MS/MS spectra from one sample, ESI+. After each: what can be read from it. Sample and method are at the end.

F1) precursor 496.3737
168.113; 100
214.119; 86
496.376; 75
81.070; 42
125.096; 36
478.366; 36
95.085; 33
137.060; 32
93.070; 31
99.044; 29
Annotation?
Best ion formula, uncertain: C27H50N3O5+. tR 5.3 min.
Fragment ions: 81.070: C6H9+; 93.070: C7H9+; 95.085: C7H11+; 99.044: C5H7O2+; 125.096: C8H13O+; 137.060: C8H9O2+; 168.113: C8H14N3O+; 214.119: C9H16N3O3+; 496.376: precursor

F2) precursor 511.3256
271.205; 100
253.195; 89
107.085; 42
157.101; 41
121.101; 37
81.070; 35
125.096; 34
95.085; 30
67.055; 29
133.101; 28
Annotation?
Composition C28H47O8+; not identified further. tR 5.1 min.
Fragment ions: 67.055: C5H7+; 81.070: C6H9+; 95.085: C7H11+; 107.085: C8H11+; 125.096: C8H13O+; 133.101: C10H13+; 157.101: C12H13+; 253.195: C19H25+; 271.205: C19H27O+

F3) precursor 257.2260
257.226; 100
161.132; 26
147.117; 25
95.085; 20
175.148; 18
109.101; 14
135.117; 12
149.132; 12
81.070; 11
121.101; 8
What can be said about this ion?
Composition C19H29+; not identified further. tR 5.2 min.
Candidates, with the chance of each: Androstane-3,17-diol, CC12CCC3C(CCC4CC(O)CCC43C)C1CCC2O as [M+H-2H2O]+, p=12%; CC12CCCC1C1CC=C3CC(O)CCC3(C)C1CC2 as [M+H-H2O]+, p=9%; CC12CCCC=C1CCC1C2CCC2(C)C(O)CCC12 as [M+H-H2O]+, p=9%; other, p=70%
Fragment ions: 81.070: C6H9+ (C13H20 lost); 95.085: C7H11+ (C12H18 lost); 109.101: C8H13+ (C11H16 lost); 135.117: C10H15+ (C9H14 lost); 147.117: C11H15+ (C8H14 lost); 149.132: C11H17+ (C8H12 lost); 161.132: C12H17+ (C7H12 lost); 175.148: C13H19+ (C6H10 lost); 257.226: precursor

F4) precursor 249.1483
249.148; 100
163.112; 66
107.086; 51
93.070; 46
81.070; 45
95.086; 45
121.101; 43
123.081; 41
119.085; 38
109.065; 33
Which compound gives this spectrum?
Composition C15H21O3+; not identified further. tR 5.2 min.
Fragment ions: 81.070: C6H9+ (C9H12O3 lost); 93.070: C7H9+ (C8H12O3 lost); 95.086: C7H11+ (C8H10O3 lost); 107.086: C8H11+ (C7H10O3 lost); 109.065: C7H9O+ (C8H12O2 lost); 119.085: C9H11+ (C6H10O3 lost); 123.081: C8H11O+ (C7H10O2 lost); 163.112: C11H15O+ (C4H6O2 lost); 249.148: precursor

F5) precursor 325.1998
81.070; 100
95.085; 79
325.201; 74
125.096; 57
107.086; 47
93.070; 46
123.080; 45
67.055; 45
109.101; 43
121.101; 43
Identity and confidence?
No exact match. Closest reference: FA 18:3;O2 ([M+H-H2O]+ 293.2111), shifted by +31.9898 (+O2). That gives C18H29O5+. Likely change: two more oxygens. Treat the relationship as a lead only. tR 5.2 min.
Fragment ions: 67.055: C5H7+; 81.070: C6H9+; 93.070: C7H9+; 95.085: C7H11+; 107.086: C8H11+; 109.101: C8H13+; 123.080: C8H11O+; 125.096: C8H13O+; 325.201: precursor

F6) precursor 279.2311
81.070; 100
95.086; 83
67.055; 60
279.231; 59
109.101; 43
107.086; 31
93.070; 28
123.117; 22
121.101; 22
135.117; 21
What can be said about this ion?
Composition C18H31O2+; not identified further. tR 5.1 min.
Fragment ions: 67.055: C5H7+; 81.070: C6H9+ (C12H22O2 lost); 93.070: C7H9+ (C11H22O2 lost); 95.086: C7H11+ (C11H20O2 lost); 107.086: C8H11+ (C10H20O2 lost); 109.101: C8H13+ (C10H18O2 lost); 123.117: C9H15+ (C9H16O2 lost); 135.117: C10H15+ (C8H16O2 lost); 279.231: precursor

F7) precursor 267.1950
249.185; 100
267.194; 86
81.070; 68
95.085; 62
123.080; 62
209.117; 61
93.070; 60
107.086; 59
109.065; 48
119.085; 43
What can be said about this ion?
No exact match. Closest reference: FA 18:3;O2 ([M+H-H2O]+ 293.2111), shifted by -26.0157 (-C2H2). Ion formula C16H27O3+. The link is tentative. tR 5.2 min.
Fragment ions: 81.070: C6H9+ (C10H18O3 lost); 93.070: C7H9+ (C9H18O3 lost); 95.085: C7H11+ (C9H16O3 lost); 107.086: C8H11+ (C8H16O3 lost); 109.065: C7H9O+ (C9H18O2 lost); 119.085: C9H11+ (C7H16O3 lost); 123.080: C8H11O+ (C8H16O2 lost); 249.185: C16H25O2+ (H2O lost); 267.194: precursor

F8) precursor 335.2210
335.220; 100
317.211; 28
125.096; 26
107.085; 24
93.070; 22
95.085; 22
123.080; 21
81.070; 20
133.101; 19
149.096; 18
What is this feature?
Composition C20H31O4+; not identified further. tR 5.2 min.
Fragment ions: 81.070: C6H9+; 93.070: C7H9+; 95.085: C7H11+; 107.085: C8H11+; 123.080: C8H11O+; 125.096: C8H13O+; 133.101: C10H13+; 149.096: C10H13O+ (C10H18O3 lost); 317.211: C20H29O3+ (H2O lost); 335.220: precursor

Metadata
Organism or sample type: Homo sapiens
Instrument: Q Exactive
Treatment: sleep restriction/sleep loss
Material: stool
Method: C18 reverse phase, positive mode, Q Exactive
Time: visit 2
Extract: ethanol-water (9:1)
Dataset: ONR Primary - Stool
Keywords: metabolomics, GNPS, Humans, Sleep
